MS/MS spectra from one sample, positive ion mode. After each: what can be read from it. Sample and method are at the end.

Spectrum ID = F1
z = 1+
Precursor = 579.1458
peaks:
mz=257.0778 | I=493 | label=C13H14NaO4+
mz=283.0570 | I=220 | label=C14H12NaO5+
mz=301.0674 | I=1000 | label=C14H14NaO6+
mz=302.0706 | I=72
The ion is C28H28NaO12+. Eluted at 210 s.

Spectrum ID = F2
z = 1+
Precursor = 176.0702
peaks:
mz=130.0648 | I=1000 | label=C9H8N+ loss of CH2O2
mz=131.0490 | I=44 | label=C9H7O+ loss of CH3NO
mz=131.0682 | I=68
mz=134.0710 | I=83
mz=176.0701 | I=992 | label=C10H10NO2+ (precursor)
The ion is C10H10NO2+. Class: Indoles and derivatives. Eluted at 202 s.

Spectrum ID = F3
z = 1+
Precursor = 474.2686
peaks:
mz=76.0756 | I=75 | label=C3H10NO+
mz=81.0697 | I=86 | label=C6H9+
mz=84.0807 | I=67 | label=C5H10N+
mz=116.1067 | I=1000 | label=C6H14NO+
mz=123.1165 | I=236 | label=C9H15+
mz=142.1222 | I=53 | label=C8H16NO+
mz=159.0650 | I=75 | label=C7H11O4+
mz=260.1486 | I=155 | label=C12H22NO5+
mz=474.2685 | I=415 | label=C23H40NO9+ (precursor)
Best ion formula, uncertain: C23H40NO9+. Eluted at 218 s.

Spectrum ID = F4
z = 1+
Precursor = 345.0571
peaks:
mz=102.0912 | I=49
mz=191.0699 | I=92 | label=C11H11O3+ loss of C4H3NaO5
mz=213.0540 | I=24 | label=C13H9O3+ loss of C2H5NaO5
mz=215.0699 | I=16 | label=C13H11O3+ loss of C2H3NaO5
mz=217.0855 | I=153 | label=C13H13O3+ loss of C2HNaO5
mz=219.0647 | I=178 | label=C12H11O4+ loss of C3H3NaO4
mz=243.0646 | I=80 | label=C14H11O4+ loss of CH3NaO4
mz=245.0440 | I=43 | label=C13H9O5+ loss of C2H5NaO3
mz=261.0753 | I=388 | label=C14H13O5+ loss of CHNaO3
mz=263.0547 | I=78 | label=C13H11O6+ loss of C2H3NaO2
mz=269.0440 | I=37 | label=C15H9O5+ loss of H5NaO3
mz=283.0567 | I=17 | label=C14H12NaO5+ loss of CH2O3
mz=287.0544 | I=75 | label=C15H11O6+ loss of H3NaO2
mz=301.0691 | I=19
mz=305.0649 | I=75 | label=C15H13O7+ loss of HNaO
mz=313.0673 | I=25
mz=327.0468 | I=165 | label=C15H12NaO7+ loss of H2O
mz=328.0498 | I=19
mz=345.0573 | I=1000 | label=C15H14NaO8+ (precursor)
Best ion formula, uncertain: C15H14NaO8+. Eluted at 214 s.

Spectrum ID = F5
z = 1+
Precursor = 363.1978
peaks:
mz=86.0599 | I=61 | label=C4H8NO+
mz=163.0723 | I=1000 | label=C6H7N6+
mz=177.0879 | I=704 | label=C7H9N6+ loss of C6H18O6
mz=207.0984 | I=902
mz=208.1016 | I=48
mz=225.1090 | I=149
mz=239.1245 | I=233
mz=261.1062 | I=75
mz=269.1351 | I=440 | label=C10H17N6O3+ loss of C3H10O3
mz=283.1502 | I=55 | label=C11H19N6O3+ loss of C2H8O3
mz=287.1458 | I=89 | label=C10H19N6O4+ loss of C3H8O2
mz=301.1608 | I=46 | label=C11H21N6O4+ loss of C2H6O2
mz=321.1301 | I=128
mz=322.1317 | I=41
C13H27N6O6+; most likely C13H26N6O6 as [M+H]+. No structure assigned. Class: Organonitrogen compounds. Eluted at 203 s.
Candidates for C13H26N6O6 [M+H]+, with the chance of each: COCN(CO)c1nc(N(CO)COC)nc(N(COC)COC)n1 0.46 | COCN(COC)c1nc(N(CO)CO)nc(N(COC)COC)n1 0.23 | not listed 0.31

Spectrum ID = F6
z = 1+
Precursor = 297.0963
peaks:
mz=161.0957 | I=122 | label=C11H13O+ loss of C3H4O6
mz=175.0750 | I=217 | label=C11H11O2+ loss of C3H6O5
mz=177.0542 | I=347 | label=C10H9O3+ loss of C4H8O4
mz=189.0907 | I=223 | label=C12H13O2+ loss of C2H4O5
mz=198.0784 | I=155
mz=201.0543 | I=126 | label=C12H9O3+ loss of C2H8O4
mz=205.0842 | I=103
mz=217.0854 | I=1000 | label=C13H13O3+ loss of CH4O4
mz=219.0649 | I=234 | label=C12H11O4+ loss of C2H6O3
mz=233.0802 | I=177 | label=C13H13O4+ loss of CH2O2 + H2O
mz=235.0959 | I=218 | label=C13H15O4+ loss of CH2O3
mz=247.0596 | I=209 | label=C13H11O5+ loss of CH6O2
mz=254.0690 | I=161
mz=261.0752 | I=495 | label=C14H13O5+ loss of 2 H2O
mz=262.0794 | I=116
mz=263.0753 | I=396
mz=265.0701 | I=377 | label=C13H13O6+ loss of CH4O
mz=272.0799 | I=118
mz=276.0641 | I=139
mz=279.0851 | I=278 | label=C14H15O6+ loss of H2O
mz=280.1169 | I=255
mz=291.0532 | I=522
The ion is C14H17O7+. Eluted at 209 s.

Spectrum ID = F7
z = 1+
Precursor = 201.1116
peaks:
mz=57.0700 | I=113 | label=C4H9+ loss of C6H8O4
mz=79.0541 | I=242 | label=C6H7+ loss of C4H10O4
mz=81.0697 | I=125 | label=C6H9+ loss of C4H8O4
mz=93.0697 | I=228 | label=C7H9+ loss of C3H8O4
mz=95.0853 | I=166 | label=C7H11+ loss of C3H6O4
mz=102.0912 | I=123
mz=109.1009 | I=182 | label=C8H13+ loss of C2H4O4
mz=119.0853 | I=240 | label=C9H11+ loss of CH6O4
mz=121.1009 | I=208
mz=123.0801 | I=130 | label=C8H11O+ loss of C2H6O3
mz=128.9505 | I=104
mz=131.9738 | I=196
mz=137.0957 | I=290 | label=C9H13O+ loss of CH2O2 + H2O
mz=137.9866 | I=147
mz=146.9608 | I=110
mz=147.0800 | I=263 | label=C10H11O+ loss of 3 H2O
mz=149.9845 | I=158
mz=159.0914 | I=129
mz=165.0906 | I=1000 | label=C10H13O2+ loss of 2 H2O
mz=177.9784 | I=151
mz=183.1014 | I=669 | label=C10H15O3+ loss of H2O
mz=201.1130 | I=487 | label=C10H17O4+ (precursor)
The ion is C10H17O4+. Eluted at 205 s.

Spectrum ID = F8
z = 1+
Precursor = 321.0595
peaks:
mz=161.0593 | I=84 | label=C10H9O2+ loss of C5H4O6
mz=203.0698 | I=82 | label=C12H11O3+ loss of C3H2O5
mz=231.0647 | I=996 | label=C13H11O4+ loss of C2H2O4
mz=232.0680 | I=71
mz=248.0912 | I=47
mz=257.0439 | I=361 | label=C14H9O5+ loss of CH2O2 + H2O
mz=259.0594 | I=135 | label=C14H11O5+ loss of CH2O3
mz=275.0544 | I=75 | label=C14H11O6+ loss of CH2O2
mz=277.0700 | I=85 | label=C14H13O6+ loss of CO2
mz=303.0491 | I=1000 | label=C15H11O7+ loss of H2O
mz=304.0523 | I=87
C15H13O8+; most likely C15H12O8 as [M+H]+. No structure assigned. Class: Benzene and substituted derivatives. Eluted at 211 s.
Candidates for C15H12O8 [M+H]+, with the chance of each: alternarian acid, COc1cc(O)c(C(=O)O)c(-c2c(C)cc(C(=O)O)oc2=O)c1 0.30 | Alternatain B, COc1cc(O)c(C(=O)O)c(-c2cc(=O)oc(C(=O)O)c2C)c1 0.07 | COc1cc(O)c(C(=O)O)c(-c2c(C)cc(=O)oc2C(=O)O)c1 0.04 | COc1cc(O)cc(-c2c(C)cc(C(=O)O)oc2=O)c1C(=O)O 0.04 | COc1cc(O)c2c(=O)oc(C(=O)O)c(C(C)=CC(=O)O)c2c1 0.03 | not listed 0.52

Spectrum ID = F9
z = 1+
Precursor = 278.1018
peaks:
mz=129.0696 | I=205 | label=C10H9+ loss of C4H7NO5
mz=131.0489 | I=61 | label=C9H7O+ loss of C5H9NO4
mz=149.0594 | I=67 | label=C9H9O2+ loss of C5H7NO3
mz=157.0644 | I=164 | label=C11H9O+ loss of C3H7NO4
mz=172.0752 | I=59 | label=C11H10NO+ loss of C3H6O4
mz=175.0750 | I=214 | label=C11H11O2+ loss of C3H5NO3
mz=176.0694 | I=81 | label=C10H10NO2+ loss of C4H6O3
mz=178.0620 | I=57
mz=182.0595 | I=57 | label=C12H8NO+ loss of C2H8O4
mz=185.0596 | I=59 | label=C12H9O2+ loss of C2H7NO3
mz=190.0859 | I=51 | label=C11H12NO2+ loss of C3H4O3
mz=200.0703 | I=95 | label=C12H10NO2+ loss of C2H6O3
mz=203.0701 | I=79 | label=C12H11O3+ loss of C2H5NO2
mz=217.0857 | I=185 | label=C13H13O3+ loss of CH3NO2
mz=219.0650 | I=159 | label=C12H11O4+ loss of C2H5NO
mz=233.0802 | I=80 | label=C13H13O4+ loss of CH3NO
mz=243.0649 | I=75 | label=C14H11O4+ loss of H2O + NH3
mz=246.0754 | I=1000 | label=C13H12NO4+ loss of CH4O
mz=247.0828 | I=477 | label=C13H13NO4+•
mz=259.0594 | I=86
mz=261.0751 | I=203 | label=C14H13O5+ loss of NH3
mz=278.1015 | I=312 | label=C14H16NO5+ (precursor)
The ion is C14H16NO5+. Eluted at 217 s.

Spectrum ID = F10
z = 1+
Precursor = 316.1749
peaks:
mz=69.0334 | I=449 | label=C4H5O+
mz=83.0489 | I=159 | label=C5H7O+
mz=85.0282 | I=100 | label=C4H5O2+
mz=87.0440 | I=66 | label=C4H7O2+
mz=99.0437 | I=53 | label=C5H7O2+
mz=102.0912 | I=206
mz=103.0388 | I=71 | label=C4H7O3+
mz=107.0852 | I=153 | label=C8H11+
mz=111.0438 | I=177 | label=C6H7O2+
mz=119.0852 | I=66 | label=C9H11+ loss of C6H15NO6
mz=123.1165 | I=80 | label=C9H15+ loss of C6H11NO6
mz=129.0544 | I=436 | label=C6H9O3+ loss of C9H17NO3
mz=135.0802 | I=1000 | label=C9H11O+ loss of C6H15NO5
mz=147.0648 | I=263 | label=C6H11O4+ loss of C9H15NO2
mz=164.0316 | I=61
mz=165.0753 | I=506 | label=C6H13O5+ loss of C9H13NO
mz=216.1229 | I=72 | label=C10H18NO4+ loss of C5H8O2
mz=263.0550 | I=98
mz=274.1041 | I=273
mz=275.1078 | I=82
mz=281.0632 | I=54
mz=298.1291 | I=78
The ion is C15H26NO6+. Eluted at 199 s.

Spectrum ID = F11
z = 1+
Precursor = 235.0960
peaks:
mz=161.0957 | I=161 | label=C11H13O+ loss of C2H2O3
mz=174.0672 | I=86
mz=175.0750 | I=305 | label=C11H11O2+ loss of C2H4O2
mz=185.0593 | I=161 | label=C12H9O2+ loss of CH6O2
mz=189.0906 | I=273 | label=C12H13O2+ loss of CH2O2
mz=217.0854 | I=1000 | label=C13H13O3+ loss of H2O
mz=218.0889 | I=69
mz=235.0958 | I=198 | label=C13H15O4+ (precursor)
The ion is C13H15O4+. Eluted at 211 s.

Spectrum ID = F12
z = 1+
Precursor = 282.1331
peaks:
mz=107.0854 | I=77 | label=C8H11+ loss of C6H9NO5
mz=128.0618 | I=115 | label=C10H8+•
mz=129.0697 | I=101 | label=C10H9+ loss of C4H11NO5
mz=130.0648 | I=77 | label=C9H8N+ loss of C5H12O5
mz=143.0853 | I=194 | label=C11H11+ loss of C3H9NO5
mz=145.0646 | I=98 | label=C10H9O+ loss of C4H11NO4
mz=158.0599 | I=82
mz=158.0960 | I=90 | label=C11H12N+ loss of C3H8O5
mz=163.0750 | I=151 | label=C10H11O2+ loss of C4H9NO3
mz=186.0910 | I=182 | label=C12H12NO+ loss of C2H8O4
mz=187.0988 | I=206 | label=C12H13NO+•
mz=190.0853 | I=113 | label=C11H12NO2+ loss of C3H8O3
mz=202.1223 | I=80 | label=C13H16NO+ loss of CH4O4
mz=208.0964 | I=171 | label=C11H14NO3+ loss of C3H6O2
mz=217.0857 | I=83 | label=C13H13O3+ loss of CH7NO2
mz=218.1171 | I=467 | label=C13H16NO2+ loss of CH2O2 + H2O
mz=245.0804 | I=207
mz=246.1120 | I=91 | label=C14H16NO3+ loss of 2 H2O
mz=263.0906 | I=91
mz=264.0871 | I=83
mz=264.1223 | I=76 | label=C14H18NO4+ loss of H2O
mz=282.1331 | I=1000 | label=C14H20NO5+ (precursor)
C14H20NO5+; most likely C14H19NO5 as [M+H]+. No structure assigned. Eluted at 215 s.

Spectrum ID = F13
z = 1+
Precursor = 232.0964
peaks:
mz=81.0697 | I=52 | label=C6H9+ loss of C7H5NO3
mz=109.0645 | I=172 | label=C7H9O+ loss of C6H5NO2
mz=112.0390 | I=68 | label=C5H6NO2+ loss of C8H8O
mz=121.0645 | I=84 | label=C8H9O+ loss of C5H5NO2
mz=124.0390 | I=853 | label=C6H6NO2+ loss of C7H8O
mz=142.0495 | I=102 | label=C6H8NO3+ loss of C7H6
mz=145.0645 | I=40 | label=C10H9O+ loss of C3H5NO2
mz=152.0338 | I=64 | label=C7H6NO3+ loss of C6H8
mz=163.0748 | I=94 | label=C10H11O2+ loss of C3H3NO
mz=164.0696 | I=46 | label=C9H10NO2+ loss of C4H4O
mz=171.0799 | I=51 | label=C12H11O+ loss of CH3NO2
mz=176.1064 | I=37 | label=C11H14NO+ loss of C2O2
mz=186.0908 | I=54 | label=C12H12NO+ loss of CH2O2
mz=187.0749 | I=55 | label=C12H11O2+ loss of CH3NO
mz=190.0856 | I=94 | label=C11H12NO2+ loss of C2H2O
mz=202.0858 | I=61 | label=C12H12NO2+ loss of CH2O
mz=204.1013 | I=138 | label=C12H14NO2+ loss of CO
mz=214.0857 | I=206 | label=C13H12NO2+ loss of H2O
mz=215.0698 | I=84 | label=C13H11O3+ loss of NH3
mz=232.0961 | I=1000 | label=C13H14NO3+ (precursor)
The ion is C13H14NO3+. Eluted at 217 s.

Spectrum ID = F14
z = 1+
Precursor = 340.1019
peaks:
mz=147.0801 | I=63 | label=C10H11O+ loss of C5H7NO7
mz=161.0593 | I=69 | label=C10H9O2+ loss of C5H9NO6
mz=189.0907 | I=49 | label=C12H13O2+ loss of C3H5NO6
mz=191.0700 | I=67 | label=C11H11O3+ loss of C4H7NO5
mz=208.0964 | I=162 | label=C11H14NO3+ loss of C4H4O5
mz=213.0542 | I=57 | label=C13H9O3+ loss of C2H9NO5
mz=217.0853 | I=55 | label=C13H13O3+ loss of C2H5NO5
mz=219.0647 | I=480 | label=C12H11O4+ loss of C3H7NO4
mz=243.0646 | I=181 | label=C14H11O4+ loss of CH7NO4
mz=245.0441 | I=95 | label=C13H9O5+ loss of C2H9NO3
mz=261.0753 | I=1000 | label=C14H13O5+ loss of CH5NO3
mz=262.0790 | I=83
mz=263.0545 | I=324 | label=C13H11O6+ loss of C2H7NO2
mz=269.0439 | I=170 | label=C15H9O5+ loss of H9NO3
mz=287.0543 | I=67 | label=C15H11O6+ loss of 2 H2O + NH3
mz=305.0648 | I=604 | label=C15H13O7+ loss of H2O + NH3
mz=306.0681 | I=64
mz=323.0753 | I=106 | label=C15H15O8+ loss of NH3
C15H18NO8+; most likely C15H14O8 as [M+NH4]+. No structure assigned. Eluted at 213 s.
Candidates for C15H14O8 [M+NH4]+, with the chance of each: COc1cc(O)c(C(=O)O)c(C2=CC(=O)OC2(C)CC(=O)O)c1 0.30 | COc1cc(O)c2c(c1)C1(CC(=O)O)OC(=O)CC1(C)OC2=O 0.16 | COc1cc(O)c2c(c1)C(=CC(=O)O)C(C)(CC(=O)O)OC2=O 0.14 | COc1cc(O)c2c(c1)C1(CC(=O)OC1(C)CC(=O)O)OC2=O 0.06 | not listed 0.34

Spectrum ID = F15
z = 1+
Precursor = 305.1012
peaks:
mz=113.0594 | I=863 | label=C6H9O2+ loss of C10H8O4
mz=114.0628 | I=69
mz=215.0697 | I=359 | label=C13H11O3+ loss of C3H6O3
mz=229.0490 | I=100 | label=C13H9O4+ loss of C3H8O2
mz=243.0646 | I=745 | label=C14H11O4+ loss of C2H6O2
mz=244.0681 | I=54
mz=261.0752 | I=98 | label=C14H13O5+ loss of C2H4O
mz=287.0551 | I=63
mz=287.0905 | I=1000 | label=C16H15O5+ loss of H2O
mz=288.0937 | I=83
mz=305.1005 | I=168 | label=C16H17O6+ (precursor)
C16H17O6+; most likely C16H16O6 as [M+H]+. No structure assigned. Class: Isochromanequinones. Eluted at 204 s.

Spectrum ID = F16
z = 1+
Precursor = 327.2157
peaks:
mz=57.0336 | I=462 | label=C3H5O+
mz=67.0543 | I=409 | label=C5H7+
mz=71.0490 | I=403 | label=C4H7O+
mz=81.0697 | I=596 | label=C6H9+
mz=91.0541 | I=461 | label=C7H7+
mz=93.0695 | I=640 | label=C7H9+
mz=95.0854 | I=432 | label=C7H11+
mz=105.0696 | I=519 | label=C8H9+
mz=107.0855 | I=812 | label=C8H11+
mz=119.0853 | I=683 | label=C9H11+
mz=121.1010 | I=455
mz=131.0855 | I=563 | label=C10H11+ loss of C8H20O5
mz=137.0959 | I=373 | label=C9H13O+ loss of C9H18O4
mz=145.1006 | I=672 | label=C11H13+ loss of C7H18O5
mz=159.1165 | I=722 | label=C12H15+ loss of C6H16O5
mz=161.1322 | I=984 | label=C12H17+ loss of C6H14O5
mz=171.1156 | I=438 | label=C13H15+ loss of C5H16O5
mz=185.1323 | I=456
mz=221.1532 | I=536 | label=C14H21O2+ loss of C4H10O3
mz=255.1733 | I=473 | label=C18H23O+ loss of H8O4
mz=273.1844 | I=1000 | label=C18H25O2+ loss of 3 H2O
mz=291.1953 | I=635 | label=C18H27O3+ loss of 2 H2O
The ion is C18H31O5+. Eluted at 206 s.
Candidates for C18H30O5 [M+H]+, with the chance of each: CC1C(O)C=C2CCCCC2C1CCC(O)CC(O)CC(=O)O 0.15 | not listed 0.85

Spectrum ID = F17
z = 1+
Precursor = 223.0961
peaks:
mz=91.0540 | I=111 | label=C7H7+ loss of C5H8O4
mz=111.0438 | I=1000 | label=C6H7O2+ loss of C6H8O2
mz=113.9634 | I=165
mz=119.0853 | I=150 | label=C9H11+ loss of C3H4O4
mz=135.0439 | I=148 | label=C8H7O2+ loss of C4H8O2
mz=141.9582 | I=159
mz=145.0644 | I=574 | label=C10H9O+ loss of C2H6O3
mz=147.0800 | I=299 | label=C10H11O+ loss of C2H4O3
mz=153.0906 | I=129 | label=C9H13O2+ loss of C3H2O2
mz=159.9688 | I=247
mz=162.0909 | I=148
mz=163.0748 | I=144 | label=C10H11O2+ loss of C2H4O2
mz=173.0593 | I=289 | label=C11H9O2+ loss of CH6O2
mz=177.0903 | I=257 | label=C11H13O2+ loss of CH2O2
mz=178.1221 | I=99
mz=179.1061 | I=254 | label=C11H15O2+ loss of CO2
mz=181.0855 | I=309 | label=C10H13O3+ loss of C2H2O
mz=191.0699 | I=401 | label=C11H11O3+ loss of CH4O
mz=195.0648 | I=99 | label=C10H11O4+ loss of C2H4
mz=205.0854 | I=691 | label=C12H13O3+ loss of H2O
mz=205.1327 | I=100
mz=223.0959 | I=847 | label=C12H15O4+ (precursor)
C12H15O4+; most likely C12H14O4 as [M+H]+. No structure assigned. Eluted at 218 s.

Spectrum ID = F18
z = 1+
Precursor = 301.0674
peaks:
mz=257.0779 | I=1000 | label=C13H14NaO4+ loss of CO2
mz=258.0814 | I=97
mz=261.0753 | I=57 | label=C14H13O5+ loss of HNaO
mz=265.0466 | I=56
mz=283.0570 | I=528 | label=C14H12NaO5+ loss of H2O
mz=284.0603 | I=62
mz=301.0674 | I=868 | label=C14H14NaO6+ (precursor)
C14H14NaO6+; most likely C14H14O6 as [M+Na]+. No structure assigned. Eluted at 211 s.
Candidates for C14H14O6 [M+Na]+, with the chance of each: Alternarienonic acid, COc1cc(O)c(C(=O)O)c(C2=C(C)CC(O)C2=O)c1 0.12 | COc1cc(O)c2c(c1)C(C(=O)O)=C(C)CC(O)C2=O 0.03 | not listed 0.85

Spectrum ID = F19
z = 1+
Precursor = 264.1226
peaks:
mz=93.0697 | I=306 | label=C7H9+ loss of C7H9NO4
mz=95.0853 | I=319 | label=C7H11+ loss of C7H7NO4
mz=105.0697 | I=454 | label=C8H9+ loss of C6H9NO4
mz=145.0644 | I=450 | label=C10H9O+ loss of C4H9NO3
mz=161.0229 | I=928 | label=C9H5O3+ loss of C5H13NO
mz=162.0262 | I=409
mz=173.0592 | I=335 | label=C11H9O2+ loss of C3H9NO2
mz=191.0700 | I=758 | label=C11H11O3+ loss of C3H7NO
mz=192.0759 | I=298
mz=200.0702 | I=394 | label=C12H10NO2+ loss of C2H8O2
mz=214.0857 | I=416 | label=C13H12NO2+ loss of CH6O2
mz=215.0936 | I=1000 | label=C13H13NO2+•
mz=217.0492 | I=452
mz=219.0648 | I=947 | label=C12H11O4+ loss of C2H7N
mz=220.0363 | I=358
mz=220.0683 | I=523
mz=231.0281 | I=519
mz=232.0320 | I=338
mz=234.1119 | I=403 | label=C13H16NO3+ loss of CH2O
mz=235.0599 | I=487
mz=245.0440 | I=753
mz=246.0475 | I=627
The ion is C14H18NO4+. Eluted at 217 s.

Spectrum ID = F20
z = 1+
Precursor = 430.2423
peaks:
mz=81.0697 | I=72 | label=C6H9+
mz=84.0806 | I=53 | label=C5H10N+
mz=102.0911 | I=64 | label=C5H12NO+
mz=115.0387 | I=102 | label=C5H7O3+
mz=123.1165 | I=241 | label=C9H15+
mz=159.0648 | I=198 | label=C7H11O4+
mz=176.0913 | I=45 | label=C7H14NO4+
mz=216.1225 | I=1000 | label=C10H18NO4+
mz=217.1258 | I=63
mz=430.2421 | I=408 | label=C21H36NO8+ (precursor)
The ion is C21H36NO8+. Class: Carboxylic acids and derivatives. Eluted at 202 s.

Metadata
Source: Alternaria
Mass spectrometer: Q Exactive
Preparation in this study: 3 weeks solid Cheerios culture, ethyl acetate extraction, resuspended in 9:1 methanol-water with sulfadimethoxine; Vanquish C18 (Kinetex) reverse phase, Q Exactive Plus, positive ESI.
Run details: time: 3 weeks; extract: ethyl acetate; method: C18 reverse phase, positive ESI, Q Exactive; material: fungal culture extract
Dataset: Chemical and Genetic Fungal Diversity
Tags: LCMS, ALTERNARIA
